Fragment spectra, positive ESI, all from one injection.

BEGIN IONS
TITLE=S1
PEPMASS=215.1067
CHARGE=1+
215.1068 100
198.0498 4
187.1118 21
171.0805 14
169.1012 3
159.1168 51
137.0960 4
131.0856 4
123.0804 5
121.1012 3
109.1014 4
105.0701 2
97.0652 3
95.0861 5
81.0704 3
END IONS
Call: Composition C14H15O2+; not identified further. Estimated probability 1.00. Eluted at 7.4 min.
Annotated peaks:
  81.0704: C6H9+
  95.0861: C7H11+
  97.0652: C6H9O+
  105.0701: C8H9+
  131.0856: C10H11+
  159.1168: C12H15+
  169.1012: C13H13+
  171.0805: C12H11O+
  187.1118: C13H15O+
  215.1068: precursor

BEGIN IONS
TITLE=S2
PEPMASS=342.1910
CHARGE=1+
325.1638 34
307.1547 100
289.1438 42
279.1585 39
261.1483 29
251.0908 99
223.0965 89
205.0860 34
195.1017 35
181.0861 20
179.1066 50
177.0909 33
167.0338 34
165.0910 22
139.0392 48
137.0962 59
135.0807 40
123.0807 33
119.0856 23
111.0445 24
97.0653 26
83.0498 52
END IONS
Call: Ion C17H28NO6+, likely [M+NH4]+ of C17H24O6; structure open. Estimated probability 0.95. Eluted at 7.5 min.
Annotated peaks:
  83.0498: C5H7O+
  97.0653: C6H9O+
  111.0445: C6H7O2+
  119.0856: C9H11+
  135.0807: C9H11O+
  139.0392: C7H7O3+
  165.0910: C10H13O2+
  167.0338: C8H7O4+
  177.0909: C11H13O2+
  179.1066: C11H15O2+
  181.0861: C10H13O3+
  195.1017: C11H15O3+
  223.0965: C12H15O4+
  289.1438: C17H21O4+
  307.1547: C17H23O5+

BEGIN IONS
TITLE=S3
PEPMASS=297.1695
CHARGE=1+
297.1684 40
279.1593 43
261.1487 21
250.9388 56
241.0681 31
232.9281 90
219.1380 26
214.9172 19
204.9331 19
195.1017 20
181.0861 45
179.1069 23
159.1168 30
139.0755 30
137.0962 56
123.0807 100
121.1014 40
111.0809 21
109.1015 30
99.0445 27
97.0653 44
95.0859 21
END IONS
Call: Composition C16H25O5+; not identified further. Estimated probability 0.99. Eluted at 7.5 min.
Annotated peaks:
  95.0859: C7H11+
  97.0653: C6H9O+
  99.0445: C5H7O2+
  109.1015: C8H13+
  111.0809: C7H11O+
  139.0755: C8H11O2+
  159.1168: C12H15+
  179.1069: C11H15O2+
  181.0861: C10H13O3+
  195.1017: C11H15O3+
  219.1380: C14H19O2+
  261.1487: C16H21O3+
  279.1593: C16H23O4+
  297.1684: precursor

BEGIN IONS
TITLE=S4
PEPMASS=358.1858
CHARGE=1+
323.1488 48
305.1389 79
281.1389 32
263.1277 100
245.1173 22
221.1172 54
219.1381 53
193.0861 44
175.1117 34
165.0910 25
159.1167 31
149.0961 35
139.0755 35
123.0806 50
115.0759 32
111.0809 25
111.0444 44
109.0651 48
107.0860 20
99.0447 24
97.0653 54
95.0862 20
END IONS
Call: Ion C17H28NO7+, likely [M+NH4]+ of C17H24O7; structure open. Estimated probability 0.97. Eluted at 7.5 min.
Annotated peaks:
  95.0862: C7H11+
  97.0653: C6H9O+
  99.0447: C5H7O2+
  107.0860: C8H11+
  109.0651: C7H9O+
  111.0444: C6H7O2+
  111.0809: C7H11O+
  115.0759: C6H11O2+
  139.0755: C8H11O2+
  149.0961: C10H13O+
  159.1167: C12H15+
  165.0910: C10H13O2+
  175.1117: C12H15O+
  193.0861: C11H13O3+
  219.1381: C14H19O2+
  221.1172: C13H17O3+
  245.1173: C15H17O3+
  263.1277: C15H19O4+
  281.1389: C15H21O5+
  305.1389: C17H21O5+
  323.1488: C17H23O6+

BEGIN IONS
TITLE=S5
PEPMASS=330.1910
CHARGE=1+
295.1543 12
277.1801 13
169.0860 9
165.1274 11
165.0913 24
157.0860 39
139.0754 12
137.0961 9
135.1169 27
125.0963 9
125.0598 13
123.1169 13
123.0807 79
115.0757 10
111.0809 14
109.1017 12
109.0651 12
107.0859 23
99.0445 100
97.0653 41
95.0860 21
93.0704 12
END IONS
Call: Ion C16H28NO6+, likely [M+NH4]+ of C16H24O6; structure open. Estimated probability 0.85. Eluted at 7.6 min.
Annotated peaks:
  93.0704: C7H9+
  95.0860: C7H11+
  97.0653: C6H9O+
  99.0445: C5H7O2+
  107.0859: C8H11+
  109.0651: C7H9O+
  109.1017: C8H13+
  111.0809: C7H11O+
  115.0757: C6H11O2+
  123.1169: C9H15+
  125.0598: C7H9O2+
  125.0963: C8H13O+
  135.1169: C10H15+
  139.0754: C8H11O2+
  157.0860: C8H13O3+
  165.0913: C10H13O2+
  165.1274: C11H17O+
  169.0860: C9H13O3+
  295.1543: C16H23O5+

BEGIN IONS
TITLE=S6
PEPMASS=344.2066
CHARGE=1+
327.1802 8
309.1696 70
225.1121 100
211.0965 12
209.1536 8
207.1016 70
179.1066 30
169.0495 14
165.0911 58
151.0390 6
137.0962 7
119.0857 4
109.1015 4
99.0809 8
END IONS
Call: Ion C17H30NO6+, likely [M+NH4]+ of C17H26O6; structure open. Estimated probability 0.99. Eluted at 7.7 min.
Annotated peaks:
  99.0809: C6H11O+
  109.1015: C8H13+
  119.0857: C9H11+
  151.0390: C8H7O3+
  165.0911: C10H13O2+
  169.0495: C8H9O4+
  179.1066: C11H15O2+
  209.1536: C13H21O2+
  211.0965: C11H15O4+
  225.1121: C12H17O4+
  309.1696: C17H25O5+
  327.1802: C17H27O6+

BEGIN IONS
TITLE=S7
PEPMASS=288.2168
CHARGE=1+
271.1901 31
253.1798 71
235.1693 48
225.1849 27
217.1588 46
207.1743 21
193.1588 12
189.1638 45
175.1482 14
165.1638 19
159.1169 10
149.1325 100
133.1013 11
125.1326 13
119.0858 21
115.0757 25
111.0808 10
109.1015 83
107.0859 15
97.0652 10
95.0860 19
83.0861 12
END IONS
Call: Ion C15H30NO4+, likely [M+NH4]+ of C15H26O4; structure open. Estimated probability 0.98. Eluted at 7.7 min.
Annotated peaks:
  83.0861: C6H11+
  95.0860: C7H11+
  97.0652: C6H9O+
  107.0859: C8H11+
  109.1015: C8H13+
  111.0808: C7H11O+
  115.0757: C6H11O2+
  119.0858: C9H11+
  125.1326: C9H17+
  133.1013: C10H13+
  149.1325: C11H17+
  159.1169: C12H15+
  165.1638: C12H21+
  175.1482: C13H19+
  189.1638: C14H21+
  193.1588: C13H21O+
  207.1743: C14H23O+
  217.1588: C15H21O+
  225.1849: C14H25O2+
  235.1693: C15H23O2+
  253.1798: C15H25O3+

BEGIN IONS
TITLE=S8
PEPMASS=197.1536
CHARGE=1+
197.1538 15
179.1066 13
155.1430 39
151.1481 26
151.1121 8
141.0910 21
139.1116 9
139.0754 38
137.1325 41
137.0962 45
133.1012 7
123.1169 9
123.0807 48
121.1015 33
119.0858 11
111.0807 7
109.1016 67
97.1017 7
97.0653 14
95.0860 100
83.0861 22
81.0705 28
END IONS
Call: Composition C12H21O2+; not identified further. Estimated probability 1.00. Eluted at 7.7 min.
Annotated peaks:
  81.0705: C6H9+
  83.0861: C6H11+
  95.0860: C7H11+
  97.0653: C6H9O+
  97.1017: C7H13+
  109.1016: C8H13+
  111.0807: C7H11O+
  119.0858: C9H11+
  123.1169: C9H15+
  133.1012: C10H13+
  137.1325: C10H17+
  139.0754: C8H11O2+
  139.1116: C9H15O+
  141.0910: C8H13O2+
  151.1121: C10H15O+
  151.1481: C11H19+
  155.1430: C10H19O+
  197.1538: precursor

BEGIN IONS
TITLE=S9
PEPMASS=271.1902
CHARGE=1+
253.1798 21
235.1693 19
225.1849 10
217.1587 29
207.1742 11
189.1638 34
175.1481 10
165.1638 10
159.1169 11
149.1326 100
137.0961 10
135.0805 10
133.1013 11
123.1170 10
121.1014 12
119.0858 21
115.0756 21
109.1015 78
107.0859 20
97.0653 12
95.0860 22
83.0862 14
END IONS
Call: Composition C15H27O4+; not identified further. Estimated probability 1.00. Eluted at 7.7 min.
Annotated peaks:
  83.0862: C6H11+
  95.0860: C7H11+
  97.0653: C6H9O+
  107.0859: C8H11+
  109.1015: C8H13+
  115.0756: C6H11O2+
  119.0858: C9H11+
  123.1170: C9H15+
  133.1013: C10H13+
  135.0805: C9H11O+
  149.1326: C11H17+
  159.1169: C12H15+
  165.1638: C12H21+
  175.1481: C13H19+
  189.1638: C14H21+
  207.1742: C14H23O+
  217.1587: C15H21O+
  225.1849: C14H25O2+
  235.1693: C15H23O2+
  253.1798: C15H25O3+

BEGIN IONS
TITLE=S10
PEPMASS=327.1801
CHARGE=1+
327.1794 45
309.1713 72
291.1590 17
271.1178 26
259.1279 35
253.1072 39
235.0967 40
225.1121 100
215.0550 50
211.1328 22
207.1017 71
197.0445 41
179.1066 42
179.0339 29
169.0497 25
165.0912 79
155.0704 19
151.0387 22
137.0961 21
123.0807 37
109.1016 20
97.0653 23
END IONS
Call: Ion C17H27O6+, likely [M+H]+ of C17H26O6; structure open. Estimated probability 0.85. Eluted at 7.7 min.
Annotated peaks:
  97.0653: C6H9O+
  109.1016: C8H13+
  151.0387: C8H7O3+
  155.0704: C8H11O3+
  165.0912: C10H13O2+
  169.0497: C8H9O4+
  179.0339: C9H7O4+
  179.1066: C11H15O2+
  197.0445: C9H9O5+
  207.1017: C12H15O3+
  211.1328: C12H19O3+
  215.0550: C9H11O6+
  225.1121: C12H17O4+
  253.1072: C13H17O5+
  271.1178: C13H19O6+
  291.1590: C17H23O4+
  309.1713: C17H25O5+
  327.1794: precursor

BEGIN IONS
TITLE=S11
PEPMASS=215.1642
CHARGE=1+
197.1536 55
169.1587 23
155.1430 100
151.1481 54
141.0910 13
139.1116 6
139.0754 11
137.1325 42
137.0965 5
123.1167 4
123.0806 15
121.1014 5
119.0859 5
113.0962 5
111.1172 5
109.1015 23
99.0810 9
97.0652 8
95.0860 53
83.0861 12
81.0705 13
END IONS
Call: Ion C12H23O3+, likely [M+H]+ of C12H22O3; structure open. Estimated probability 0.95. Eluted at 7.8 min.
Annotated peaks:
  81.0705: C6H9+
  83.0861: C6H11+
  95.0860: C7H11+
  97.0652: C6H9O+
  99.0810: C6H11O+
  109.1015: C8H13+
  111.1172: C8H15+
  113.0962: C7H13O+
  119.0859: C9H11+
  123.1167: C9H15+
  137.1325: C10H17+
  139.1116: C9H15O+
  141.0910: C8H13O2+
  151.1481: C11H19+
  155.1430: C10H19O+
  169.1587: C11H21O+
  197.1536: C12H21O2+

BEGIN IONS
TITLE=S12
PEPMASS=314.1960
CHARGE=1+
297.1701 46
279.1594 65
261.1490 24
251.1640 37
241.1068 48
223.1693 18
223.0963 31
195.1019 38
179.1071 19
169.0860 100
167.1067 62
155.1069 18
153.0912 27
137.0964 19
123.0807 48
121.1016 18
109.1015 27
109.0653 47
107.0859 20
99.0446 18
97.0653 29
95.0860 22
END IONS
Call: Ion C16H28NO5+, likely [M+NH4]+ of C16H24O5; structure open. Estimated probability 0.98. Eluted at 7.8 min.
Annotated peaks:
  95.0860: C7H11+
  97.0653: C6H9O+
  99.0446: C5H7O2+
  107.0859: C8H11+
  109.0653: C7H9O+
  109.1015: C8H13+
  153.0912: C9H13O2+
  155.1069: C9H15O2+
  167.1067: C10H15O2+
  169.0860: C9H13O3+
  179.1071: C11H15O2+
  195.1019: C11H15O3+
  223.1693: C14H23O2+
  261.1490: C16H21O3+
  279.1594: C16H23O4+
  297.1701: C16H25O5+

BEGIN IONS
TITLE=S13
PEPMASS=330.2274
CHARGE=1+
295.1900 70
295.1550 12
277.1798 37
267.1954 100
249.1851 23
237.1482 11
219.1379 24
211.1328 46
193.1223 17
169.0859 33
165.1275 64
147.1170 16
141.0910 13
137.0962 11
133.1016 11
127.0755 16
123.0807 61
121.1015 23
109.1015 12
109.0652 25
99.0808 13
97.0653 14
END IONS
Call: Ion C17H32NO5+, likely [M+NH4]+ of C17H28O5; structure open. Estimated probability 0.96. Eluted at 7.9 min.
Annotated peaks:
  97.0653: C6H9O+
  99.0808: C6H11O+
  109.0652: C7H9O+
  109.1015: C8H13+
  127.0755: C7H11O2+
  133.1016: C10H13+
  141.0910: C8H13O2+
  147.1170: C11H15+
  165.1275: C11H17O+
  169.0859: C9H13O3+
  211.1328: C12H19O3+
  219.1379: C14H19O2+
  249.1851: C16H25O2+
  267.1954: C16H27O3+
  277.1798: C17H25O3+

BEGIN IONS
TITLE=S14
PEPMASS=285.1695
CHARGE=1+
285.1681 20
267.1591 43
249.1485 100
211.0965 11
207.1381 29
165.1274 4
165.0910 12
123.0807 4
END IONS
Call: Ion C15H25O5+, likely [M+H]+ of C15H24O5; structure open. Estimated probability 0.96. Eluted at 7.9 min.
Ranked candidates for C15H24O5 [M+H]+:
  Dihydroartemisinin, CC1CCC2C(C)C(O)OC3OC4(C)CCC1C32OO4 0.15
  CC(C)(C)C1(O)CC2OCCC23COC2OCC(O)C231 0.03
  something else 0.82
Annotated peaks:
  165.0910: C10H13O2+
  165.1274: C11H17O+
  207.1381: C13H19O2+
  211.0965: C11H15O4+
  249.1485: C15H21O3+
  267.1591: C15H23O4+
  285.1681: precursor

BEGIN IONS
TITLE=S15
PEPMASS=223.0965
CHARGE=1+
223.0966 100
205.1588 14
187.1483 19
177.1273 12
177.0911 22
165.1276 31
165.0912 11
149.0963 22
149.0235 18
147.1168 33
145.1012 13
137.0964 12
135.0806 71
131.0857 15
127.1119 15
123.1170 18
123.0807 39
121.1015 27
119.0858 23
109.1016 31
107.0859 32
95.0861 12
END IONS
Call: Composition C12H15O4+; not identified further. Estimated probability 1.00. Eluted at 8.0 min.
Annotated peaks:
  95.0861: C7H11+
  107.0859: C8H11+
  109.1016: C8H13+
  119.0858: C9H11+
  123.1170: C9H15+
  131.0857: C10H11+
  135.0806: C9H11O+
  145.1012: C11H13+
  149.0235: C8H5O3+
  149.0963: C10H13O+
  165.0912: C10H13O2+
  177.0911: C11H13O2+
  223.0966: precursor

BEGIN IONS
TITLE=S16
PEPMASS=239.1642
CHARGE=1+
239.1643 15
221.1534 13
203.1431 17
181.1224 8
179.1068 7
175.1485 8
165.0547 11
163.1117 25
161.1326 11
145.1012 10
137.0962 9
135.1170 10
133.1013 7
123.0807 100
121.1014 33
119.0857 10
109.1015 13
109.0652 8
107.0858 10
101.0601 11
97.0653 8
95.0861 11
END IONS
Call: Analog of 7-methylidene-10-oxo-4-propan-2-ylundec-5-enoic acid (C=C(C=CC(CCC(=O)O)C(C)C)CCC(C)=O); mass difference -14.0157, -CH2. (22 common, 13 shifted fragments) Formula C14H22O3, [M+H]+. Treat the relationship as a lead only. Eluted at 8.0 min.
Annotated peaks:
  95.0861: C7H11+
  97.0653: C6H9O+
  101.0601: C5H9O2+
  107.0858: C8H11+
  109.0652: C7H9O+
  109.1015: C8H13+
  119.0857: C9H11+
  133.1013: C10H13+
  135.1170: C10H15+
  145.1012: C11H13+
  161.1326: C12H17+
  163.1117: C11H15O+
  175.1485: C13H19+
  179.1068: C11H15O2+
  181.1224: C11H17O2+
  203.1431: C14H19O+
  221.1534: C14H21O2+
  239.1643: precursor

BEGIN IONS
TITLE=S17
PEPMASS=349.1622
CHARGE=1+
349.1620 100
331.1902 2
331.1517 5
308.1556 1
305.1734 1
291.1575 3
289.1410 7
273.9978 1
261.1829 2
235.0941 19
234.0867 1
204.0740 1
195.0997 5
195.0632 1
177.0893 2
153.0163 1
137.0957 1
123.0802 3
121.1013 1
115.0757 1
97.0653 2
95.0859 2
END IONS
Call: Ion C17H26NaO6+, likely [M+Na]+ of C17H26O6; structure open. Estimated probability 0.93. Eluted at 8.0 min.
Annotated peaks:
  95.0859: C7H11+
  97.0653: C6H9O+
  115.0757: C6H11O2+
  153.0163: C5H6NaO4+
  177.0893: C9H14NaO2+
  195.0632: C8H12NaO4+
  195.0997: C9H16NaO3+
  235.0941: C11H16NaO4+
  261.1829: C15H26NaO2+
  289.1410: C15H22NaO4+
  291.1575: C15H24NaO4+
  305.1734: C16H26NaO4+
  331.1517: C17H24NaO5+
  349.1620: precursor

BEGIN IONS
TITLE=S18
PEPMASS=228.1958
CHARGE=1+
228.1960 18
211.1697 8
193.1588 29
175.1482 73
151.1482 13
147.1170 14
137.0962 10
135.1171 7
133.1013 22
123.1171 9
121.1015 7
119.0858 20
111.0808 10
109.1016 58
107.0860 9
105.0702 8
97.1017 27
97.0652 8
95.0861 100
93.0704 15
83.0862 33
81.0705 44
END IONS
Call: Composition C13H26NO2+; not identified further. Likely class: Fatty Acyls. Estimated probability 1.00. Eluted at 8.0 min.
Annotated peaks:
  81.0705: C6H9+
  83.0862: C6H11+
  93.0704: C7H9+
  95.0861: C7H11+
  97.0652: C6H9O+
  97.1017: C7H13+
  105.0702: C8H9+
  107.0860: C8H11+
  109.1016: C8H13+
  111.0808: C7H11O+
  119.0858: C9H11+
  123.1171: C9H15+
  133.1013: C10H13+
  135.1171: C10H15+
  147.1170: C11H15+
  151.1482: C11H19+
  175.1482: C13H19+
  193.1588: C13H21O+
  211.1697: C13H23O2+
  228.1960: precursor

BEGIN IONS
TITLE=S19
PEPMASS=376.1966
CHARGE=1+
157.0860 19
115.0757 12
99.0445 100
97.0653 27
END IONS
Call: Composition C17H30NO8+; not identified further. Estimated probability 0.94. Eluted at 8.1 min.
Annotated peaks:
  97.0653: C6H9O+
  99.0445: C5H7O2+
  115.0757: C6H11O2+
  157.0860: C8H13O3+

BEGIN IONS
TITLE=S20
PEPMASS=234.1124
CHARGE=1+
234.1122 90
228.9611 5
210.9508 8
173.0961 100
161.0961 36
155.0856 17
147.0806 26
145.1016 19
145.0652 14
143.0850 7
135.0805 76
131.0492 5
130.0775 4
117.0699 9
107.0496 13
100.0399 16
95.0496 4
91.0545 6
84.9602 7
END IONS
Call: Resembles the [M+H]+ spectrum of Metaxalone (Cc1cc(C)cc(OCC2CNC(=O)O2)c1, m/z 222.1125); the precursor differs by +C. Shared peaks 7, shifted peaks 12. So [M+H]+ of C13H15NO3. The formula is firmer than the structure. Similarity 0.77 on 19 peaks. Eluted at 8.1 min.
Annotated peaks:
  91.0545: C7H7+
  95.0496: C6H7O+
  100.0399: C4H6NO2+
  107.0496: C7H7O+
  117.0699: C9H9+
  131.0492: C9H7O+
  135.0805: C9H11O+
  143.0850: C11H11+
  145.0652: C10H9O+
  145.1016: C11H13+
  147.0806: C10H11O+
  155.0856: C12H11+
  161.0961: C11H13O+
  173.0961: C12H13O+
  234.1122: precursor

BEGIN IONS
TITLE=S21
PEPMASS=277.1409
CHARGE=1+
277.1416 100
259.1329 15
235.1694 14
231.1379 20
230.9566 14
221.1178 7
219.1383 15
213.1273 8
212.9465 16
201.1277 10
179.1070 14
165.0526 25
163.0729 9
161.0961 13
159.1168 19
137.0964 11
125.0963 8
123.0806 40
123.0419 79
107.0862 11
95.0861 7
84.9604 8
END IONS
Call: Ion C14H22NaO4+, likely [M+Na]+ of C14H22O4; structure open. Estimated probability 0.90. Eluted at 8.1 min.
Annotated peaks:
  95.0861: C7H11+
  107.0862: C8H11+
  123.0419: C5H8NaO2+
  125.0963: C8H13O+
  159.1168: C12H15+
  161.0961: C11H13O+
  163.0729: C8H12NaO2+
  165.0526: C7H10NaO3+
  179.1070: C11H15O2+
  201.1277: C14H17O+
  219.1383: C14H19O2+
  221.1178: C13H17O3+
  277.1416: precursor

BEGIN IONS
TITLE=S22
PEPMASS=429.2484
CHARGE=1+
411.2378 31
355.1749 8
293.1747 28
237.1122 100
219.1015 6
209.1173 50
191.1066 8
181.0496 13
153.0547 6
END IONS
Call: Composition C22H37O8+; not identified further. Estimated probability 0.98. Eluted at 8.1 min.
Annotated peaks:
  153.0547: C8H9O3+
  181.0496: C9H9O4+
  191.1066: C12H15O2+
  209.1173: C12H17O3+
  219.1015: C13H15O3+
  237.1122: C13H17O4+
  293.1747: C17H25O4+
  411.2378: C22H35O7+

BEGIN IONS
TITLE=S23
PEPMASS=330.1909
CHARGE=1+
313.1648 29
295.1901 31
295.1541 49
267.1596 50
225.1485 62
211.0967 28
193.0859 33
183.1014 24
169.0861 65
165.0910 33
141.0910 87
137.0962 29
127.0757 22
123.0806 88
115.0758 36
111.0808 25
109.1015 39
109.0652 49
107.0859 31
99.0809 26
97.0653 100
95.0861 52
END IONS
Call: Ion C16H28NO6+, likely [M+NH4]+ of C16H24O6; structure open. Estimated probability 0.96. Eluted at 8.2 min.
Annotated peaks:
  95.0861: C7H11+
  97.0653: C6H9O+
  99.0809: C6H11O+
  107.0859: C8H11+
  109.0652: C7H9O+
  109.1015: C8H13+
  111.0808: C7H11O+
  115.0758: C6H11O2+
  127.0757: C7H11O2+
  141.0910: C8H13O2+
  165.0910: C10H13O2+
  169.0861: C9H13O3+
  183.1014: C10H15O3+
  211.0967: C11H15O4+
  225.1485: C13H21O3+
  267.1596: C15H23O4+
  295.1541: C16H23O5+
  313.1648: C16H25O6+

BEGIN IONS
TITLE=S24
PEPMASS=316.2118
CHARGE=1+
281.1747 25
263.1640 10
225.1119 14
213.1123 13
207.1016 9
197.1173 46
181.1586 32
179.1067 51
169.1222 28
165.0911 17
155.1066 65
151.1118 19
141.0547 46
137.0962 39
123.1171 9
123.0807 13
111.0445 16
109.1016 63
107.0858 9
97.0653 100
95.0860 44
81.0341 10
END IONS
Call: Ion C16H30NO5+, likely [M+NH4]+ of C16H26O5; structure open. Estimated probability 0.97. Eluted at 8.3 min.
Annotated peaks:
  81.0341: C5H5O+
  95.0860: C7H11+
  97.0653: C6H9O+
  107.0858: C8H11+
  109.1016: C8H13+
  111.0445: C6H7O2+
  123.1171: C9H15+
  141.0547: C7H9O3+
  151.1118: C10H15O+
  155.1066: C9H15O2+
  165.0911: C10H13O2+
  169.1222: C10H17O2+
  181.1586: C12H21O+
  197.1173: C11H17O3+
  213.1123: C11H17O4+
  263.1640: C16H23O3+
  281.1747: C16H25O4+

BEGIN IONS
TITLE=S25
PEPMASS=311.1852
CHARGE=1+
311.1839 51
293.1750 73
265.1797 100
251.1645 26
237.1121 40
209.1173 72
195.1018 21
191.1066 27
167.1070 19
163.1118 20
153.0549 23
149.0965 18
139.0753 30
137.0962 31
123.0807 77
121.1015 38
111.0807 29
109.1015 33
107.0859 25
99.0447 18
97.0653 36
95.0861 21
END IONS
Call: No confident match or formula. Eluted at 8.3 min.

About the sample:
Mass spectrometer: Q Exactive
Method: positive mode
Run type: blank
Title: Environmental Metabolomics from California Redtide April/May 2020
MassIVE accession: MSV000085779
